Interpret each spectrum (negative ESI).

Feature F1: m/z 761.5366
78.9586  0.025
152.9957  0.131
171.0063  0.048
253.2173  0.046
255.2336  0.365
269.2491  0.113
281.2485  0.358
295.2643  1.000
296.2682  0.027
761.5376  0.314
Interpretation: Fragments are those of a phosphatidylglycerol (or its isomer BMP). Mass fits PG 16:0_19:1, C41H79O10P, as [M-H]-. Chain lengths come from the fragments; sn-positions and double-bond positions are open.
Assigned peaks: 152.9957 = C3H6O5P- | 171.0063 = C3H8O6P- | 253.2173 = C16H29O2- | 255.2336 = C16H31O2- | 269.2491 = C17H33O2- | 281.2485 = C18H33O2- | 295.2643 = C19H35O2- | 761.5376 = precursor

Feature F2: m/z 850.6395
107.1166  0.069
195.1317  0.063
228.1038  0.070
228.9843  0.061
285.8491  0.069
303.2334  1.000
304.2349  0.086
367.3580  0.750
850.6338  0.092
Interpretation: C49H89NO8P-; most likely C49H90NO8P as [M-H]-. No structure assigned. Class: Glycerophospholipids.
Assigned peaks: 228.1038 = C14H14NO2- | 303.2334 = C20H31O2- | 367.3580 = C24H47O2- | 850.6338 = precursor

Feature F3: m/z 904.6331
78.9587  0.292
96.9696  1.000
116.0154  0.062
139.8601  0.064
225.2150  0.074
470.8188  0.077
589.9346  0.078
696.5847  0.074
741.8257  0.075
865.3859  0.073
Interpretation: Composition C48H91NO12P-; not identified further. This ion alone may not settle the call.
Assigned peaks: 78.9587 = O3P- | 96.9696 = H2O4P-

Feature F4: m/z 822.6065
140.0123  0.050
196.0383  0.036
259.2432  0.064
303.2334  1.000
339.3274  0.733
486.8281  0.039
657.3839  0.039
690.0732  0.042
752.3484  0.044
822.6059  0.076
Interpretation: Lipid: PE 20:4_22:0 (C47H86NO8P, [M-H]-). Double-bond positions are not determined.
Assigned peaks: 140.0123 = C2H7NO4P- | 259.2432 = C19H31- | 303.2334 = C20H31O2- | 339.3274 = C22H43O2- | 822.6059 = precursor

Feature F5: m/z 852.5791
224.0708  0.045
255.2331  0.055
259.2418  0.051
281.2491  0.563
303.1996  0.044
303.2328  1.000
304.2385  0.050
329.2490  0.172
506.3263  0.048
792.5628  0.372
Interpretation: [M+HCOO]- of PC 38:5, C46H82NO8P.
Assigned peaks: 255.2331 = C16H31O2- | 281.2491 = C18H33O2- | 303.2328 = C20H31O2- | 329.2490 = C22H33O2- | 506.3263 = C25H49NO7P-

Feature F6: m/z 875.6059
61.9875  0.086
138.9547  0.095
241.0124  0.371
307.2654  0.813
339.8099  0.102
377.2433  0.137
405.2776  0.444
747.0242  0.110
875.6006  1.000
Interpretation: Composition C47H88O12P-; not identified further. Class: Glycerophospholipids.
Assigned peaks: 241.0124 = C6H10O8P- | 307.2654 = C20H35O2- | 405.2776 = C21H42O5P- | 875.6006 = precursor

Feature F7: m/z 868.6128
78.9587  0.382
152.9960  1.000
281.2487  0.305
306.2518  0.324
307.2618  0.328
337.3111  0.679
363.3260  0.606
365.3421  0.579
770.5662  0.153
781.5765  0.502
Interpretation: Fragments are those of a phosphatidylserine. Mass fits PS 42:3, C48H88NO10P, as [M-H]-. Only the total of carbons and double bonds is known.
Assigned peaks: 78.9587 = O3P- | 152.9960 = C3H6O5P- | 281.2487 = C18H33O2- | 337.3111 = C22H41O2- | 363.3260 = C24H43O2- | 365.3421 = C24H45O2- | 781.5765 = C45H82O8P-

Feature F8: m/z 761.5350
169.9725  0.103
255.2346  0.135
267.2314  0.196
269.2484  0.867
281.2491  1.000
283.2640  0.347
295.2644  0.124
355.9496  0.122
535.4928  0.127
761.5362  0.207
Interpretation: Ion formula probably C41H78O10P-.
Assigned peaks: 269.2484 = C17H33O2- | 281.2491 = C18H33O2- | 283.2640 = C18H35O2- | 295.2644 = C19H35O2- | 761.5362 = precursor

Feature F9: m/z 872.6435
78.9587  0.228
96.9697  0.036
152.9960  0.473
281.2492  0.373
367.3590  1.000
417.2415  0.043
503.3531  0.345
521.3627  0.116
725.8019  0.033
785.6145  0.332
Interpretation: Composition C48H91NO10P-; not identified further. Class: Glycerophospholipids.
Assigned peaks: 78.9587 = O3P- | 152.9960 = C3H6O5P- | 281.2492 = C18H33O2- | 367.3590 = C24H47O2- | 417.2415 = C21H38O6P- | 503.3531 = C27H52O6P- | 521.3627 = C27H54O7P-

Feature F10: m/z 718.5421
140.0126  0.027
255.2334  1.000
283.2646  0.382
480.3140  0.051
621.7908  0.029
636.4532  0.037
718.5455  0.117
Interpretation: Fragments are those of a phosphatidylethanolamine. Mass fits PE 16:0_18:0, C39H78NO8P, as [M-H]-.
Assigned peaks: 255.2334 = C16H31O2- | 283.2646 = C18H35O2- | 718.5455 = precursor

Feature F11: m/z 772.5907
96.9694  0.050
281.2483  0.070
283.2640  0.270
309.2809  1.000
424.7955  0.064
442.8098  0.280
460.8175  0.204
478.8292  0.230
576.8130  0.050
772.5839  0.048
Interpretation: Lipid: PE 18:0_20:1 (C43H84NO8P, [M-H]-). Double-bond positions are not determined.
Assigned peaks: 96.9694 = H2O4P- | 281.2483 = C18H33O2- | 283.2640 = C18H35O2- | 309.2809 = C20H37O2- | 772.5839 = precursor

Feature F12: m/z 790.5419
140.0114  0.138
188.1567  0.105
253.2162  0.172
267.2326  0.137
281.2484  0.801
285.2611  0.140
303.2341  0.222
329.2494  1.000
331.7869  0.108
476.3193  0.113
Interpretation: Fragments are those of a phosphatidylethanolamine. Mass fits PE 18:1_22:5, C45H78NO8P, as [M-H]-. Chain lengths come from the fragments; sn-positions and double-bond positions are open.
Assigned peaks: 140.0114 = C2H7NO4P- | 267.2326 = C17H31O2- | 281.2484 = C18H33O2- | 303.2341 = C20H31O2- | 329.2494 = C22H33O2-

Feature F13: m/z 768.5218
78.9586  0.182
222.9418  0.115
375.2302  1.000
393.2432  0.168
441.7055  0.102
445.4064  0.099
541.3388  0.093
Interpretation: C42H75NO9P-; most likely C42H76NO9P as [M-H]-. No structure assigned.
Assigned peaks: 78.9586 = O3P- | 375.2302 = C19H36O5P- | 393.2432 = C26H33O3- | 445.4064 = C30H53O2-

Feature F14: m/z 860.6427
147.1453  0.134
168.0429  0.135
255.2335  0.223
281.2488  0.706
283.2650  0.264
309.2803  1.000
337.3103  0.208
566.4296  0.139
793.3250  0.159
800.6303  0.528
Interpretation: Composition C47H91NO10P-; not identified further.
Assigned peaks: 168.0429 = C4H11NO4P- | 255.2335 = C16H31O2- | 281.2488 = C18H33O2- | 283.2650 = C18H35O2- | 309.2803 = C20H37O2- | 337.3103 = C22H41O2-

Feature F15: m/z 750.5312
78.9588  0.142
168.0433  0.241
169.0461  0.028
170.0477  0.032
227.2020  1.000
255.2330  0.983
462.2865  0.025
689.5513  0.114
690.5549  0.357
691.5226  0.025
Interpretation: Composition C39H77NO10P-; not identified further.
Assigned peaks: 78.9588 = O3P- | 168.0433 = C4H11NO4P- | 227.2020 = C14H27O2- | 255.2330 = C16H31O2-

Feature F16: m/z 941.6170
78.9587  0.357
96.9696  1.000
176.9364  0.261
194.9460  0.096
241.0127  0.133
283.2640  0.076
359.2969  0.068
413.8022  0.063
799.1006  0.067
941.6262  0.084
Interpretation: C51H90O13P-; most likely C51H91O13P as [M-H]-. No structure assigned. Class: Glycerophospholipids.
Assigned peaks: 78.9587 = O3P- | 96.9696 = H2O4P- | 241.0127 = C6H10O8P- | 283.2640 = C18H35O2- | 359.2969 = C24H39O2-

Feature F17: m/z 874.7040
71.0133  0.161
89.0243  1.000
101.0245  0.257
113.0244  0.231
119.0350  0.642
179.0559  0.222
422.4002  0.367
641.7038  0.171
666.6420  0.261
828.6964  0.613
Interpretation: Composition C49H96NO11-; not identified further.
Assigned peaks: 71.0133 = C3H3O2- | 89.0243 = C3H5O3- | 101.0245 = C4H5O3- | 113.0244 = C5H5O3- | 119.0350 = C4H7O4- | 179.0559 = C6H11O6- | 422.4002 = C27H52NO2- | 666.6420 = C42H84NO4- | 828.6964 = C48H94NO9-

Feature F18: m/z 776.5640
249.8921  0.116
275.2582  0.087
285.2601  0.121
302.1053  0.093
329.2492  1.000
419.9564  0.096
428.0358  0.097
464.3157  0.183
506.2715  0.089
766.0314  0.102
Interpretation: C45H79NO7P-; most likely C45H80NO7P as [M-H]-. No structure assigned. Class: Glycerophospholipids.
Assigned peaks: 285.2601 = C21H33- | 329.2492 = C22H33O2- | 464.3157 = C23H47NO6P-

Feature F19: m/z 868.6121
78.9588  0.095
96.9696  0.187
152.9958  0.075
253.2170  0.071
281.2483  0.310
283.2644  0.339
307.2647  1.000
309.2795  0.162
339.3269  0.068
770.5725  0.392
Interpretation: Level 3: PS 42:3 | C48H88NO10P | [M-H]-.
Assigned peaks: 78.9588 = O3P- | 96.9696 = H2O4P- | 152.9958 = C3H6O5P- | 253.2170 = C16H29O2- | 281.2483 = C18H33O2- | 283.2644 = C18H35O2- | 307.2647 = C20H35O2- | 309.2795 = C20H37O2- | 339.3269 = C22H43O2- | 770.5725 = C43H81NO8P-

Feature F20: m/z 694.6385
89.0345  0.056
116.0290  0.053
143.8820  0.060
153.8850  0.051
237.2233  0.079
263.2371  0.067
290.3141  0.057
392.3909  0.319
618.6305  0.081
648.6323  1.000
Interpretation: Composition C43H84NO5-; not identified further. Class: Sphingolipids.
Assigned peaks: 237.2233 = C16H29O- | 392.3909 = C26H50NO- | 648.6323 = C42H82NO3-

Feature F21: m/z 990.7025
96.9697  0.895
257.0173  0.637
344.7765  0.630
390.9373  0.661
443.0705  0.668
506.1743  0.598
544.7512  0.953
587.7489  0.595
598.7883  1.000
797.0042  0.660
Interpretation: No confident match or formula.

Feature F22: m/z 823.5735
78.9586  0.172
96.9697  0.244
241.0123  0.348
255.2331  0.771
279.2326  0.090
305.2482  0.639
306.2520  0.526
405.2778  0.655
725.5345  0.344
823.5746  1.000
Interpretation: C43H84O12P-; most likely C43H85O12P as [M-H]-. No structure assigned. Class: Glycerophospholipids.
Assigned peaks: 78.9586 = O3P- | 96.9697 = H2O4P- | 241.0123 = C6H10O8P- | 255.2331 = C16H31O2- | 279.2326 = C18H31O2- | 305.2482 = C20H33O2- | 405.2778 = C21H42O5P- | 725.5345 = C38H78O10P- | 823.5746 = precursor

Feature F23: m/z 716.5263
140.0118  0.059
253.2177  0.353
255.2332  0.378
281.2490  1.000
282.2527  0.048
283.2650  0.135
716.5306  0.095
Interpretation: phosphatidylethanolamine; PE 34:1; C39H76NO8P; [M-H]-.
Assigned peaks: 140.0118 = C2H7NO4P- | 253.2177 = C16H29O2- | 255.2332 = C16H31O2- | 281.2490 = C18H33O2- | 283.2650 = C18H35O2- | 716.5306 = precursor

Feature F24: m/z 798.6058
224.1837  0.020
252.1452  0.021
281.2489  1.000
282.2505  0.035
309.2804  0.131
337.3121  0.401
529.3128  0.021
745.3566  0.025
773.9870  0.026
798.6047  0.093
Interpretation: C45H85NO8P-; most likely C45H86NO8P as [M-H]-. No structure assigned. Class: Glycerophospholipids.
Assigned peaks: 281.2489 = C18H33O2- | 309.2804 = C20H37O2- | 337.3121 = C22H41O2- | 798.6047 = precursor

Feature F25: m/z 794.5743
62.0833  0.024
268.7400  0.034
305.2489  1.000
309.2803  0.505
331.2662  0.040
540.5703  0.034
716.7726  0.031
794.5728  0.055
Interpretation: C45H81NO8P-; most likely C45H82NO8P as [M-H]-. No structure assigned. Class: Glycerophospholipids.
Assigned peaks: 305.2489 = C20H33O2- | 309.2803 = C20H37O2- | 794.5728 = precursor

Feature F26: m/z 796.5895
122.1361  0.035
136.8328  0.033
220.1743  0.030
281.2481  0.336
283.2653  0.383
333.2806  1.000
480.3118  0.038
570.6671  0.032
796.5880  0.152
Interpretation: C45H83NO8P-; most likely C45H84NO8P as [M-H]-. No structure assigned. Class: Glycerophospholipids.
Assigned peaks: 281.2481 = C18H33O2- | 283.2653 = C18H35O2- | 333.2806 = C22H37O2- | 796.5880 = precursor

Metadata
Organism: Homo sapiens
Instrument: Thermo Q Exactive Orbitrap
Extract: butanol-methanol (1:1)
Material: LNCaP AI cells
Strain: LNCaP AI
Method: negative polarity, reversed-phase C18
This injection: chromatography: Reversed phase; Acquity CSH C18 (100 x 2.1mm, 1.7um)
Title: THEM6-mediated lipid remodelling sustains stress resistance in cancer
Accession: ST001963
